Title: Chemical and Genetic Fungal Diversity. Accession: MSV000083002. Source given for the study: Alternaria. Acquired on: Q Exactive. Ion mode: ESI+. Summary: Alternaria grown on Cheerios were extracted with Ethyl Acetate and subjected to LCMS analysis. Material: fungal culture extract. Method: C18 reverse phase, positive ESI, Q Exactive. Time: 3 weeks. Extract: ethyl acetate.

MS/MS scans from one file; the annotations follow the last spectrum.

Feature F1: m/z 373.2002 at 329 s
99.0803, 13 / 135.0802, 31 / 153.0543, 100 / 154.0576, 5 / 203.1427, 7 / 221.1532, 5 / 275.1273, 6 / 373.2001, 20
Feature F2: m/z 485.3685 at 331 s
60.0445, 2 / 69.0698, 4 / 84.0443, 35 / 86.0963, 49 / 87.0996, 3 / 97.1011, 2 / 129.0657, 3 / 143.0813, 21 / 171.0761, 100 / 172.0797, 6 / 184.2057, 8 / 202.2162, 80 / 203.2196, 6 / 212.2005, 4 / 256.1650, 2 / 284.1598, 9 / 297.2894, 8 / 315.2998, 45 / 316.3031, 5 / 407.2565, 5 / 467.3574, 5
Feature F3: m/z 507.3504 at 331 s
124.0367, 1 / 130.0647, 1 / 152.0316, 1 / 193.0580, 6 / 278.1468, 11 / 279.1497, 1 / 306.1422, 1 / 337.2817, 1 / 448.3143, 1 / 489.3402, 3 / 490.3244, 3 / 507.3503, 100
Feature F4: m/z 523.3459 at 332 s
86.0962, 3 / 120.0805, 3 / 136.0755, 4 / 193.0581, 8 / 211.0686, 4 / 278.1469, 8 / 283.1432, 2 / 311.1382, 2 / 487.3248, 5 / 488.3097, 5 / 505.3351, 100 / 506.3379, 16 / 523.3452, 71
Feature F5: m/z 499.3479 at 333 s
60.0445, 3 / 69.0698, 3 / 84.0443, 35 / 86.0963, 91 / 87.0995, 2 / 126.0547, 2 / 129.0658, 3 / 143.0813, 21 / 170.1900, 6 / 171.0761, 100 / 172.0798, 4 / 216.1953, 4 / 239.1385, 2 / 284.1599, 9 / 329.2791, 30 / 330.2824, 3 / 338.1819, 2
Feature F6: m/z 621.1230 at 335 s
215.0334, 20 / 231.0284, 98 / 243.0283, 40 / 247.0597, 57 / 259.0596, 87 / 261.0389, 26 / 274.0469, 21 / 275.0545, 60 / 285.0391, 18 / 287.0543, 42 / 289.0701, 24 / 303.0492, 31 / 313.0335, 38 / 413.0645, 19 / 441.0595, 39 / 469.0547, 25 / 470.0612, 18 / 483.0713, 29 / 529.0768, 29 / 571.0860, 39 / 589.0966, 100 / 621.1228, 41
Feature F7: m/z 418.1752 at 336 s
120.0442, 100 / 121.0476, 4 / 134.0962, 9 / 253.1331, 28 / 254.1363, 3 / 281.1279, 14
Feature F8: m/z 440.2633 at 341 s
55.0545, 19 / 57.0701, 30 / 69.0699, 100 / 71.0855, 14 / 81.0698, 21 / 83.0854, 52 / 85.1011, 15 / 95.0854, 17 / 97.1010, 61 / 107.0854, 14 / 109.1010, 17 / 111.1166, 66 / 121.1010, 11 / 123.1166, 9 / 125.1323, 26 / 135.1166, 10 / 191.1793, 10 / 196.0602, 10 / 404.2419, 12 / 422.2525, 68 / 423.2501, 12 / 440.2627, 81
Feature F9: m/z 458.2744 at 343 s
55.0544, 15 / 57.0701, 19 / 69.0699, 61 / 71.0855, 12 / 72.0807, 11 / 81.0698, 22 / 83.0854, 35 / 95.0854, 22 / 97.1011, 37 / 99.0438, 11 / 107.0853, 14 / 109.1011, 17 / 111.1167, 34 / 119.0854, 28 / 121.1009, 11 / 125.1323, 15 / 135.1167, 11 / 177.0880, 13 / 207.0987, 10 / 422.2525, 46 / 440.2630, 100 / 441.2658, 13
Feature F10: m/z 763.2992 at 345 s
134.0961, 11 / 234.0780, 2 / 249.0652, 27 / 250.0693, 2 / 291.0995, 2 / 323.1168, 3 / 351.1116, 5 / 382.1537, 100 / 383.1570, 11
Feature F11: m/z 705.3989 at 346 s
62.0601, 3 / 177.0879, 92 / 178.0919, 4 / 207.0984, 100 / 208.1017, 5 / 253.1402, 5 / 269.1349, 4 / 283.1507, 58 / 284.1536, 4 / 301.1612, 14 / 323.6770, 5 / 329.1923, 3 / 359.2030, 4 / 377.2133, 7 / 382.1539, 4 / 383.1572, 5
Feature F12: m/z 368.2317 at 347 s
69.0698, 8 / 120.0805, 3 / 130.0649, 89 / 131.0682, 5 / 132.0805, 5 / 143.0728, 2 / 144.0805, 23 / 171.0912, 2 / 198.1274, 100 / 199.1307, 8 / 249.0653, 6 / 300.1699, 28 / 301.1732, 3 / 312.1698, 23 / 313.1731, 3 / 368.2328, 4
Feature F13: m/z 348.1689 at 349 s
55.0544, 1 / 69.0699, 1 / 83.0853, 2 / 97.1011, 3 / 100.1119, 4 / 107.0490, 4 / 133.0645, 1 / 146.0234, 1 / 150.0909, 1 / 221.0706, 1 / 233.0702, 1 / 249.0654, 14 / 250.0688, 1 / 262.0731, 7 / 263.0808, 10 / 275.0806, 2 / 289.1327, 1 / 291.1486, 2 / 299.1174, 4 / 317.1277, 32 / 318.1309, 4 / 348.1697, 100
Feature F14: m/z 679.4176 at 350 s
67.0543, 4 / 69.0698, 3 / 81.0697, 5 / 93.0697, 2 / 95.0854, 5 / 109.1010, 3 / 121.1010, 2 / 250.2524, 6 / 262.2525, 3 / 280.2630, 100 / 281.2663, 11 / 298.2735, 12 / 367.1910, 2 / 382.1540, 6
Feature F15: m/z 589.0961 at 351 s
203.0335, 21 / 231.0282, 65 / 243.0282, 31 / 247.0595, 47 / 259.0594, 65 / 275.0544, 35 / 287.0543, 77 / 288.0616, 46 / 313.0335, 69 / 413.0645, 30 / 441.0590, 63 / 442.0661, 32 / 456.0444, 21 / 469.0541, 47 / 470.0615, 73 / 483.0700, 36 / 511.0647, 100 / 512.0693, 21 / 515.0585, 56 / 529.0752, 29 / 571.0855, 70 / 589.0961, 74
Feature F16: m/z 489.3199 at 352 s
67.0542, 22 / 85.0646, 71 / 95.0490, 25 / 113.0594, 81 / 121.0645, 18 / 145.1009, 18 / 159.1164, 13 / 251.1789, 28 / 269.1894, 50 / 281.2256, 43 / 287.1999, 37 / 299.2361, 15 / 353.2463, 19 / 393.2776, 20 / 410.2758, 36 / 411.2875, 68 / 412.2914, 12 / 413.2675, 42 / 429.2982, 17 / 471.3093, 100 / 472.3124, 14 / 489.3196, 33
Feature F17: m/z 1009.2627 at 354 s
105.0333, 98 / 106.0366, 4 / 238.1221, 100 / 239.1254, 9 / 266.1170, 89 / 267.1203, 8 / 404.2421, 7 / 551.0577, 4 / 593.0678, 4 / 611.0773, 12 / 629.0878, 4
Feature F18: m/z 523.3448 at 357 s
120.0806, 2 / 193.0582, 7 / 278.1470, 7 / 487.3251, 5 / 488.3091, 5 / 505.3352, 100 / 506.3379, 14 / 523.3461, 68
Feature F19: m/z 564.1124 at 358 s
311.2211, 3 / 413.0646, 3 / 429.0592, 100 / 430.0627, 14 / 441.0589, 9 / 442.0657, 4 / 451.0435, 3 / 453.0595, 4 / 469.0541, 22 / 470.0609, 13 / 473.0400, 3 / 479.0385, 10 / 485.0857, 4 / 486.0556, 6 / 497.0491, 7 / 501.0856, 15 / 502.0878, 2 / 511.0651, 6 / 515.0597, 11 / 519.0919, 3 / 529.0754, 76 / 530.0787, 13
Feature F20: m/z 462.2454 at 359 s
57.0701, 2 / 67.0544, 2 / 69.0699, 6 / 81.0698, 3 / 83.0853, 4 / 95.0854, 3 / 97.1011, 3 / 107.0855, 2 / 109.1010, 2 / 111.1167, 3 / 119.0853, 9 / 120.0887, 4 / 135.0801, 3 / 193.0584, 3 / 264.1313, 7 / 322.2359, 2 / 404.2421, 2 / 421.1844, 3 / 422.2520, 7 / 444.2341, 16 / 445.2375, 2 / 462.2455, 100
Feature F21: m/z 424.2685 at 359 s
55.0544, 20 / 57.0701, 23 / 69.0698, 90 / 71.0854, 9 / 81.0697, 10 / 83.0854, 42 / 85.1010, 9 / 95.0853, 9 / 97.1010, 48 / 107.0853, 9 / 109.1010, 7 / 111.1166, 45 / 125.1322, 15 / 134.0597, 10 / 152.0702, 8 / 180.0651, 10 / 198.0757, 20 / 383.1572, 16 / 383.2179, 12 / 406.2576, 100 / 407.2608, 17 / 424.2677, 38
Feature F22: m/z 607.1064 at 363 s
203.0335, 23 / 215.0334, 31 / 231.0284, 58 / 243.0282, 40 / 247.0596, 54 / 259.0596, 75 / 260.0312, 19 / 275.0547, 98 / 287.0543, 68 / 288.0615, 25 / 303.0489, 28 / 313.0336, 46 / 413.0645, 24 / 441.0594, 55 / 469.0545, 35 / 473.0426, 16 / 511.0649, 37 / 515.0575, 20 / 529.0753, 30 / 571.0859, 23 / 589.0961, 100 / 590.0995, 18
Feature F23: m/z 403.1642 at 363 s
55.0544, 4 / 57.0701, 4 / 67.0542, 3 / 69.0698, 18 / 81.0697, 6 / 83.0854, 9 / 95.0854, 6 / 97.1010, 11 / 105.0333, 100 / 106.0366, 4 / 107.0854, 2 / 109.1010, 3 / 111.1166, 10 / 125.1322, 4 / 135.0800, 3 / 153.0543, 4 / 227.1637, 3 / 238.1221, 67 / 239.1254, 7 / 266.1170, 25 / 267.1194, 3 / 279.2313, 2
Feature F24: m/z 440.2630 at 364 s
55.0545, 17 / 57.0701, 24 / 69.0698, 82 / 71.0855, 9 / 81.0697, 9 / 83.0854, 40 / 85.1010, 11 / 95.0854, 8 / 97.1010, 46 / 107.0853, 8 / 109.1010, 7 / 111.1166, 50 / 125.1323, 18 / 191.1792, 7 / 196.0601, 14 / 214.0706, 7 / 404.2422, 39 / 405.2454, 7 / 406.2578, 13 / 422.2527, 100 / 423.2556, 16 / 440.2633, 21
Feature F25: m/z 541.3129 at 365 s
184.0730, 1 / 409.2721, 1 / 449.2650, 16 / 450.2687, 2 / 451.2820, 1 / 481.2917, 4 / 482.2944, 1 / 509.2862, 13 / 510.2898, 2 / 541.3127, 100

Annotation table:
F1 (373.2002): Ion formula C22H29O5+; adduct and structure open. Estimated probability 1.00.
Fragment ions: 99.0803 = C6H11O+; 135.0802 = C9H11O+; 153.0543 = C8H9O3+; 203.1427 = C14H19O+; 221.1532 = C14H21O2+; 275.1273 = C16H19O4+ (loss of C6H10O); 373.2001 = precursor
F2 (485.3685): Best ion formula, uncertain: C25H49N4O5+. Another ion of the same compound would help confirm this. Estimated probability 0.77.
Fragment ions: 84.0443 = C4H6NO+; 86.0963 = C5H12N+; 143.0813 = C6H11N2O2+; 171.0761 = C7H11N2O3+; 184.2057 = C12H26N+; 202.2162 = C12H28NO+; 212.2005 = C13H26NO+; 284.1598 = C13H22N3O4+; 297.2894 = C18H37N2O+; 315.2998 = C18H39N2O2+; 467.3574 = C25H47N4O4+ (loss of H2O)
F3 (507.3504): Best ion formula, uncertain: C25H48N4NaO5+.
Fragment ions: 124.0367 = C4H7NNaO2+; 130.0647 = C9H8N+; 152.0316 = C5H7NNaO3+; 193.0580 = C7H10N2NaO3+; 278.1468 = C12H21N3NaO3+; 306.1422 = C13H21N3NaO4+; 337.2817 = C18H38N2NaO2+; 448.3143 = C23H43N3NaO4+ (loss of C2H5NO); 489.3402 = C25H46N4NaO4+ (loss of H2O); 490.3244 = C25H45N3NaO5+ (loss of NH3); 507.3503 = precursor
F4 (523.3459): Likely formula C25H48N4O6 ([M+Na]+, ion C25H48N4NaO6+). Likely class: Carboxylic acids and derivatives.
Fragment ions: 136.0755 = C8H10NO+; 193.0581 = C7H10N2NaO3+; 278.1469 = C12H21N3NaO3+; 505.3351 = C25H46N4NaO5+ (loss of H2O); 523.3452 = precursor
F5 (499.3479): Likely formula C25H46N4O6 ([M+H]+, ion C25H47N4O6+).
Fragment ions: 84.0443 = C4H6NO+; 86.0963 = C5H12N+; 143.0813 = C6H11N2O2+; 170.1900 = C11H24N+; 171.0761 = C7H11N2O3+; 216.1953 = C12H26NO2+; 284.1599 = C13H22N3O4+; 329.2791 = C18H37N2O3+
F6 (621.1230): Likely formula C31H24O14 ([M+H]+, ion C31H25O14+). Likely class: Naphthopyrans. Estimated probability 0.98.
Fragment ions: 215.0334 = C12H7O4+; 231.0284 = C12H7O5+; 243.0283 = C13H7O5+; 247.0597 = C13H11O5+; 259.0596 = C14H11O5+; 261.0389 = C13H9O6+; 274.0469 = C14H10O6+•; 275.0545 = C14H11O6+; 285.0391 = C15H9O6+; 287.0543 = C15H11O6+; 289.0701 = C15H13O6+; 303.0492 = C15H11O7+; 313.0335 = C16H9O7+; 413.0645 = C24H13O7+; 441.0595 = C25H13O8+; 470.0612 = C26H14O9+•; 483.0713 = C27H15O9+; 529.0768 = C28H17O11+ (loss of C3H8O3); 571.0860 = C30H19O12+ (loss of CH6O2); 589.0966 = C30H21O13+ (loss of CH4O); 621.1228 = precursor
F7 (418.1752): Likely formula C24H23N3O4 ([M+H]+, ion C24H24N3O4+).
Fragment ions: 120.0442 = C7H6NO+; 134.0962 = C9H12N+; 253.1331 = C16H17N2O+; 281.1279 = C17H17N2O2+
F8 (440.2633): Ion formula C23H38NO7+; adduct and structure open. May be an in-source fragment of F9.
Fragment ions: 55.0545 = C4H7+; 57.0701 = C4H9+; 69.0699 = C5H9+; 71.0855 = C5H11+; 81.0698 = C6H9+; 83.0854 = C6H11+; 85.1011 = C6H13+; 95.0854 = C7H11+; 97.1010 = C7H13+; 107.0854 = C8H11+; 109.1010 = C8H13+; 111.1166 = C8H15+; 121.1010 = C9H13+; 123.1166 = C9H15+; 125.1323 = C9H17+; 135.1166 = C10H15+; 191.1793 = C14H23+; 196.0602 = C9H10NO4+; 404.2419 = C23H34NO5+ (loss of 2 H2O); 422.2525 = C23H36NO6+ (loss of H2O); 440.2627 = precursor
F9 (458.2744): Best ion formula, uncertain: C23H40NO8+. Estimated probability 0.59.
Fragment ions: 55.0544 = C4H7+; 57.0701 = C4H9+; 69.0699 = C5H9+; 71.0855 = C5H11+; 72.0807 = C4H10N+; 81.0698 = C6H9+; 83.0854 = C6H11+; 95.0854 = C7H11+; 97.1011 = C7H13+; 99.0438 = C5H7O2+; 107.0853 = C8H11+; 109.1011 = C8H13+; 111.1167 = C8H15+; 119.0854 = C9H11+; 121.1009 = C9H13+; 125.1323 = C9H17+; 135.1167 = C10H15+; 422.2525 = C23H36NO6+ (loss of 2 H2O); 440.2630 = C23H38NO7+ (loss of H2O)
F10 (763.2992): Ion formula C48H39N6O4+; adduct and structure open. Likely class: Pyrimidodiazepines.
Fragment ions: 134.0961 = C9H12N+; 249.0652 = C15H9N2O2+; 351.1116 = C23H15N2O2+; 382.1537 = C24H20N3O2+
F11 (705.3989): No annotation.
F12 (368.2317): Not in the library, but it fragments like Tryprostatin B (CC(C)=CCc1[nH]c2ccccc2c1CC1NC(=O)C2CCCN2C1=O) offset by +16.0313 = +CH4. Likely C22H29N3O2, observed as [M+H]+. Treat the relationship as a lead only.
Fragment ions: 69.0698 = C5H9+; 130.0649 = C9H8N+; 171.0912 = C11H11N2+; 198.1274 = C14H16N+; 300.1699 = C17H22N3O2+ (loss of C5H8); 312.1698 = C18H22N3O2+ (loss of C4H8); 368.2328 = precursor
F13 (348.1689): Likely formula C21H21N3O2 ([M+H]+, ion C21H22N3O2+). Likely class: Pyrimidodiazepines. Estimated probability 0.95.
Ranked candidates for C21H21N3O2 [M+H]+: CC(C)CC1c2nc3ccccc3c(=O)n2-c2ccccc2C(=O)N1C (in silico) 0.11; other 0.89
Fragment ions: 69.0699 = C5H9+; 83.0853 = C6H11+; 97.1011 = C7H13+; 100.1119 = C6H14N+; 107.0490 = C7H7O+; 133.0645 = C9H9O+; 249.0654 = C15H9N2O2+ (loss of C6H13N); 262.0731 = C16H10N2O2+•; 263.0808 = C16H11N2O2+ (loss of C5H11N); 275.0806 = C17H11N2O2+ (loss of C4H11N); 291.1486 = C19H19N2O+ (loss of C2H3NO); 299.1174 = C20H15N2O+ (loss of CH7NO); 317.1277 = C20H17N2O2+ (loss of CH5N); 348.1697 = precursor
F14 (679.4176): No confident match or formula.
F15 (589.0961): Ion formula C30H21O13+; adduct and structure open. Likely class: Naphthopyrans.
Fragment ions: 203.0335 = C11H7O4+; 231.0282 = C12H7O5+; 243.0282 = C13H7O5+; 247.0595 = C13H11O5+; 259.0594 = C14H11O5+; 275.0544 = C14H11O6+; 287.0543 = C15H11O6+; 288.0616 = C15H12O6+•; 313.0335 = C16H9O7+; 413.0645 = C24H13O7+; 441.0590 = C25H13O8+; 442.0661 = C25H14O8+•; 470.0615 = C26H14O9+•; 483.0700 = C27H15O9+; 511.0647 = C28H15O10+ (loss of C2H6O3); 515.0585 = C27H15O11+ (loss of C3H6O2); 529.0752 = C28H17O11+ (loss of C2H4O2); 571.0855 = C30H19O12+ (loss of H2O); 589.0961 = precursor
F16 (489.3199): Ion formula C29H45O6+; adduct and structure open. Likely class: Steroids and steroid derivatives. Estimated probability 0.99.
Fragment ions: 67.0542 = C5H7+; 85.0646 = C5H9O+; 95.0490 = C6H7O+; 113.0594 = C6H9O2+; 121.0645 = C8H9O+; 145.1009 = C11H13+; 159.1164 = C12H15+; 251.1789 = C19H23+; 269.1894 = C19H25O+; 281.2256 = C21H29+; 287.1999 = C19H27O2+; 299.2361 = C21H31O+; 353.2463 = C24H33O2+; 393.2776 = C27H37O2+ (loss of C2H8O4); 411.2875 = C27H39O3+ (loss of C2H6O3); 413.2675 = C26H37O4+ (loss of C3H8O2); 429.2982 = C27H41O4+ (loss of C2H4O2); 471.3093 = C29H43O5+ (loss of H2O); 489.3196 = precursor
F17 (1009.2627): No annotation.
F18 (523.3448): Likely formula C25H48N4O6 ([M+Na]+, ion C25H48N4NaO6+). Likely class: Carboxylic acids and derivatives.
Fragment ions: 193.0582 = C7H10N2NaO3+; 278.1470 = C12H21N3NaO3+; 505.3352 = C25H46N4NaO5+ (loss of H2O); 523.3461 = precursor
F19 (564.1124): Likely formula C28H18O12 ([M+NH4]+, ion C28H22NO12+). Estimated probability 0.98.
Fragment ions: 429.0592 = C24H13O8+; 441.0589 = C25H13O8+; 470.0609 = C26H14O9+•; 511.0651 = C28H15O10+ (loss of 2 H2O + NH3); 515.0597 = C27H15O11+ (loss of CH7NO); 529.0754 = C28H17O11+ (loss of H2O + NH3)
F20 (462.2454): Likely formula C23H37NO7 ([M+Na]+, ion C23H37NNaO7+).
Fragment ions: 57.0701 = C4H9+; 67.0544 = C5H7+; 69.0699 = C5H9+; 81.0698 = C6H9+; 83.0853 = C6H11+; 95.0854 = C7H11+; 97.1011 = C7H13+; 107.0855 = C8H11+; 109.1010 = C8H13+; 111.1167 = C8H15+; 119.0853 = C9H11+; 135.0801 = C9H11O+; 404.2421 = C23H34NO5+ (loss of H3NaO2); 444.2341 = C23H35NNaO6+ (loss of H2O); 462.2455 = precursor
F21 (424.2685): Ion formula C23H38NO6+; adduct and structure open. Estimated probability 0.98.
Fragment ions: 55.0544 = C4H7+; 57.0701 = C4H9+; 69.0698 = C5H9+; 71.0854 = C5H11+; 81.0697 = C6H9+; 83.0854 = C6H11+; 85.1010 = C6H13+; 95.0853 = C7H11+; 97.1010 = C7H13+; 107.0853 = C8H11+; 109.1010 = C8H13+; 111.1166 = C8H15+; 125.1322 = C9H17+; 134.0597 = C8H8NO+; 152.0702 = C8H10NO2+; 180.0651 = C9H10NO3+; 198.0757 = C9H12NO4+; 406.2576 = C23H36NO5+ (loss of H2O); 424.2677 = precursor
F22 (607.1064): Formula C30H22O14, ion [M+H]+. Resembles Xanthoepocin 130120 (COC12OC1(C13OC1(OC)C(=O)c1cc4cc(C)oc(=O)c4c(O)c1C3O)C(O)c1c(cc3cc(C)oc(=O)c3c1O)C2=O) but not peak for peak; possibly an isomer. Compound class: Naphthopyrans.
Fragment ions: 215.0334 = C12H7O4+; 231.0284 = C12H7O5+; 243.0282 = C13H7O5+; 247.0596 = C13H11O5+; 259.0596 = C14H11O5+; 275.0547 = C14H11O6+; 287.0543 = C15H11O6+; 288.0615 = C15H12O6+•; 303.0489 = C15H11O7+; 313.0336 = C16H9O7+; 413.0645 = C24H13O7+; 441.0594 = C25H13O8+; 511.0649 = C28H15O10+ (loss of C2H8O4); 571.0859 = C30H19O12+ (loss of 2 H2O); 589.0961 = C30H21O13+ (loss of H2O)
F23 (403.1642): Likely formula C24H22N2O4 ([M+H]+, ion C24H23N2O4+). Estimated probability 0.94.
Fragment ions: 55.0544 = C4H7+; 57.0701 = C4H9+; 69.0698 = C5H9+; 81.0697 = C6H9+; 83.0854 = C6H11+; 95.0854 = C7H11+; 97.1010 = C7H13+; 105.0333 = C7H5O+; 111.1166 = C8H15+; 238.1221 = C16H16NO+; 266.1170 = C17H16NO2+
F24 (440.2630): Ion formula C23H38NO7+; adduct and structure open.
Fragment ions: 55.0545 = C4H7+; 57.0701 = C4H9+; 69.0698 = C5H9+; 71.0855 = C5H11+; 81.0697 = C6H9+; 83.0854 = C6H11+; 85.1010 = C6H13+; 95.0854 = C7H11+; 97.1010 = C7H13+; 107.0853 = C8H11+; 109.1010 = C8H13+; 111.1166 = C8H15+; 125.1323 = C9H17+; 191.1792 = C14H23+; 196.0601 = C9H10NO4+; 214.0706 = C9H12NO5+; 404.2422 = C23H34NO5+ (loss of 2 H2O); 422.2527 = C23H36NO6+ (loss of H2O); 440.2633 = precursor
F25 (541.3129): Likely formula C30H46O7 ([M+Na]+, ion C30H46NaO7+).
Fragment ions: 409.2721 = C27H37O3+; 449.2650 = C27H38NaO4+ (loss of C3H8O3); 481.2917 = C28H42NaO5+ (loss of C2H4O2); 509.2862 = C29H42NaO6+ (loss of CH4O); 541.3127 = precursor
